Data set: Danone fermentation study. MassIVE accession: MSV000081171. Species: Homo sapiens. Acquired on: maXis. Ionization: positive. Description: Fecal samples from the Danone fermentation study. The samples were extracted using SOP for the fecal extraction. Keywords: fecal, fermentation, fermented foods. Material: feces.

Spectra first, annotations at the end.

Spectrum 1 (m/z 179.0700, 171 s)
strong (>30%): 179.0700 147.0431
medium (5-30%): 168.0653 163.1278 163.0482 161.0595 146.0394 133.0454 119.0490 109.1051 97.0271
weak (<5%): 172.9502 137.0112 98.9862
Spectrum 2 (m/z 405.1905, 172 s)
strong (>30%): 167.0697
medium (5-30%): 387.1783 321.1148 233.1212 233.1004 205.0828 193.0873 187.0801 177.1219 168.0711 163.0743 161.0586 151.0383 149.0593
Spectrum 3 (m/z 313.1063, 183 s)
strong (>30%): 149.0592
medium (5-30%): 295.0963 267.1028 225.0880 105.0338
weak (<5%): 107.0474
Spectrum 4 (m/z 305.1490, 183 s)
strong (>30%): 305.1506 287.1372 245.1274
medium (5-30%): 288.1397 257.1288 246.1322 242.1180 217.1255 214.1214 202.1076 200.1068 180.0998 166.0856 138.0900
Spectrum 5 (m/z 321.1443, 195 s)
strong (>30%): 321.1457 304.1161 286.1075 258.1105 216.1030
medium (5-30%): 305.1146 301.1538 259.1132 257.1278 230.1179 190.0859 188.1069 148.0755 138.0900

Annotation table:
1 (179.0700): Ion C10H11O3+, likely [M+H]+ of C10H10O3; structure open.
Candidates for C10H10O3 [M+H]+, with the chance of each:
- Coniferyl aldehyde, COc1cc(C=CC=O)ccc1O: 23%
- Methyl 4-hydroxycinnamate, COC(=O)C=Cc1ccc(O)cc1: 9%
- 3-(3-hydroxy-4-methoxyphenyl)prop-2-enal, COc1ccc(C=CC=O)cc1O: 7%
- COc1cc2c(cc1O)CC=CO2 (in silico): 3%
- none of these: 58%
Annotated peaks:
- 179.0700 C10H11O3+ (precursor)
- 161.0595 C10H9O2+
- 147.0431 C9H7O2+
- 119.0490 C8H7O+
2 (405.1905): Ion C22H29O7+, likely [M+H]+ of C22H28O7; structure open.
Candidates, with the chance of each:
- 5,5'-Dimethoxysecoisolariciresinol, COc1cc(CC(CO)C(CO)Cc2cc(OC)c(O)c(OC)c2)cc(OC)c1O as [M+H-H2O]+: 16%
- COc1cc(CC2COCC2Cc2cc(OC)c(O)c(OC)c2)cc(OC)c1O as [M+H]+ (in silico): 13%
- COc1cc(CCC(=O)CC(O)CCc2cc(OC)c(O)c(OC)c2)ccc1O as [M+H]+: 7%
- COc1cc(CCC2CC(O)CC(c3cc(OC)c(O)c(OC)c3)O2)ccc1O as [M+H]+: 4%
- none of these: 60%
Annotated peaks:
- 387.1783 C22H27O6+
- 233.1004 C10H17O6+
- 167.0697 C9H11O3+
- 163.0743 C10H11O2+
- 161.0586 C10H9O2+
- 151.0383 C8H7O3+
- 149.0593 C9H9O2+
3 (313.1063): Ion C18H17O5+, likely [M+H]+ of C18H16O5; structure open.
Annotated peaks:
- 295.0963 C18H15O4+
- 149.0592 C9H9O2+
- 105.0338 C7H5O+
4 (305.1490): Ion C16H21N2O4+, likely [M+H]+ of C16H20N2O4; structure open.
Candidates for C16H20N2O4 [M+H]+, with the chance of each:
- CCC1C(=O)NC(C=C2NC(=O)C(CCC(=O)O)=C2C)=C1C: 39%
- CCC1=C(C=C2NC(=O)C(CCC(=O)O)=C2C)NC(=O)C1C: 27%
- none of these: 34%
Annotated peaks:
- 305.1506 C16H21N2O4+ (precursor)
- 287.1372 C16H19N2O3+
- 257.1288 C15H17N2O2+
- 245.1274 C14H17N2O2+
- 242.1180 C15H16NO2+
- 214.1214 C14H16NO+
- 202.1076 C9H16NO4+
- 200.1068 C13H14NO+
- 166.0856 C9H12NO2+
- 138.0900 C8H12NO+
5 (321.1443): Ion formula C16H21N2O5+; adduct and structure open.
Annotated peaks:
- 321.1457 C16H21N2O5+ (precursor)
- 304.1161 C16H18NO5+
- 286.1075 C16H16NO4+
- 258.1105 C15H16NO3+
- 257.1278 C15H17N2O2+
- 230.1179 C14H16NO2+
- 190.0859 C11H12NO2+
- 188.1069 C12H14NO+
- 148.0755 C9H10NO+
